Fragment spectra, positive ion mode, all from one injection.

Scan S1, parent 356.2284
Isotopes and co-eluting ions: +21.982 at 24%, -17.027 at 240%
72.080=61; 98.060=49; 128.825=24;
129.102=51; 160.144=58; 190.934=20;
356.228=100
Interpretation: The ion is C16H30N5O4+. Another ion of the same compound would help confirm this. RT = 8.8 min Collision energy 35.
Peak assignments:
- 72.080 C4H10N+
- 98.060 C5H8NO+
- 129.102 C6H13N2O+
- 160.144 C7H18N3O+
- 356.228 precursor

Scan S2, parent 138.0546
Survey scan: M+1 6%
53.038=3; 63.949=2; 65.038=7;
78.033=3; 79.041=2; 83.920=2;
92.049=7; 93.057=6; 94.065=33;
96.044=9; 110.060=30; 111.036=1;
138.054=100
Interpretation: The ion is C7H8NO2+. Likely class: Pyridines and derivatives. RT = 8.8 min Collision energy 35.
Peak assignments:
- 53.038 C4H5+ loss of C3H3NO2
- 65.038 C5H5+ loss of C2H3NO2
- 78.033 C5H4N+ loss of C2H4O2
- 92.049 C6H6N+ loss of CH2O2
- 93.057 C6H7N+•
- 94.065 C6H8N+ loss of CO2
- 96.044 C5H6NO+ loss of C2H2O
- 110.060 C6H8NO+ loss of CO
- 138.054 precursor

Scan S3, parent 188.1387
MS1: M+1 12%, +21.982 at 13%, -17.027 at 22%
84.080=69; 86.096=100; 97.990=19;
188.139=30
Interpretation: The ion is C8H18N3O2+. Likely class: Carboxylic acids and derivatives. RT = 8.8 min Collision energy 35.
Structure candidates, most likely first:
- CC(=O)NCCCCCNC(N)=O as [M+H]+ (in silico) 0.10
- 2-methyl-5-propan-2-yl-2,5-dihydropyrazine-3,6-diol, CC1N=C(O)C(C(C)C)N=C1O as [M+NH4]+ 0.04
- other 0.86
Peak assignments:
- 84.080 C5H10N+
- 86.096 C5H12N+
- 188.139 precursor

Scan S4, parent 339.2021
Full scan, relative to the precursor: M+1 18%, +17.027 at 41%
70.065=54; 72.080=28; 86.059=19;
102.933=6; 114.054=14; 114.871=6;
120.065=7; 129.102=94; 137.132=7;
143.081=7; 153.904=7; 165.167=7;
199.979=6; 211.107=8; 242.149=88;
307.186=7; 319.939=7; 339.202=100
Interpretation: Ion C16H27N4O4+, likely [M+H]+ of C16H26N4O4; structure open. Likely class: Carboxylic acids and derivatives. RT = 8.8 min Collision energy 35.
Peak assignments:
- 70.065 C4H8N+
- 72.080 C4H10N+
- 86.059 C4H8NO+
- 114.054 C5H8NO2+
- 120.065 C4H10NO3+
- 129.102 C6H13N2O+
- 137.132 C10H17+
- 143.081 C6H11N2O2+
- 211.107 C10H15N2O3+
- 242.149 C11H20N3O3+ loss of C5H7NO
- 339.202 precursor

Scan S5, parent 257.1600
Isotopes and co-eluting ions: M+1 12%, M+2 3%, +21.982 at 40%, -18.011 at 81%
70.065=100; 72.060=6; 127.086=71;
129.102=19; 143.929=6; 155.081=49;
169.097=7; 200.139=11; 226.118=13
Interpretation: Ion C11H21N4O3+, likely [M+H]+ of C11H20N4O3; structure open. RT = 8.8 min Collision energy 35.
Structure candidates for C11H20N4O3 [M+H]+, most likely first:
- CNC(=O)C(C)NC(=O)C1CCCN1C(=O)CN (in silico) 0.10
- other 0.90
Peak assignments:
- 70.065 C4H8N+
- 127.086 C6H11N2O+
- 129.102 C6H13N2O+
- 155.081 C7H11N2O2+
- 169.097 C8H13N2O2+ loss of C3H8N2O
- 200.139 C9H18N3O2+ loss of C2H3NO
- 226.118 C10H16N3O3+ loss of CH5N

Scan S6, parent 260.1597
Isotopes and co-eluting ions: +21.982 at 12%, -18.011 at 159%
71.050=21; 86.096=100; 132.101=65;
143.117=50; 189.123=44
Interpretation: Ion C11H22N3O4+, likely [M+H]+ of C11H21N3O4; structure open. RT = 8.8 min Collision energy 35.
Peak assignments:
- 86.096 C5H12N+
- 132.101 C6H14NO2+
- 143.117 C7H15N2O+
- 189.123 C8H17N2O3+ loss of C3H5NO

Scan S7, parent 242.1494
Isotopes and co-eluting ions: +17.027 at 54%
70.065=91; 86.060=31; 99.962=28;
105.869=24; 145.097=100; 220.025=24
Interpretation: Ion C11H20N3O3+, likely [M+H]+ of C11H19N3O3; structure open. Likely class: Carboxylic acids and derivatives. RT = 8.9 min Collision energy 35.
Peak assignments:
- 70.065 C4H8N+
- 86.060 C4H8NO+
- 145.097 C6H13N2O2+ loss of C5H7NO

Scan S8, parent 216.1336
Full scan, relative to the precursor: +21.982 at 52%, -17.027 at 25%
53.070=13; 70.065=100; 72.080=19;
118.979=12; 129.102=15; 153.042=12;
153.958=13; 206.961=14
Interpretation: The ion is C9H18N3O3+. Likely class: Carboxylic acids and derivatives. RT = 8.8 min Collision energy 35.
Peak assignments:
- 70.065 C4H8N+
- 72.080 C4H10N+
- 129.102 C6H13N2O+ loss of C3H5NO2

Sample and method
Organism or sample type: Homo sapiens
Instrument: Obitrap ID-X Tribrid
Study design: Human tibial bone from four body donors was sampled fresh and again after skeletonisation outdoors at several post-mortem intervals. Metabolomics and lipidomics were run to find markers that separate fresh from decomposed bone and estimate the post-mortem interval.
Sample: time: 2-10 days (fresh, pre-placement); decomposition stage: Fresh; method: HILIC, positive ESI, metabolomics; material: tibial bone; clinical group: deceased body donor
Data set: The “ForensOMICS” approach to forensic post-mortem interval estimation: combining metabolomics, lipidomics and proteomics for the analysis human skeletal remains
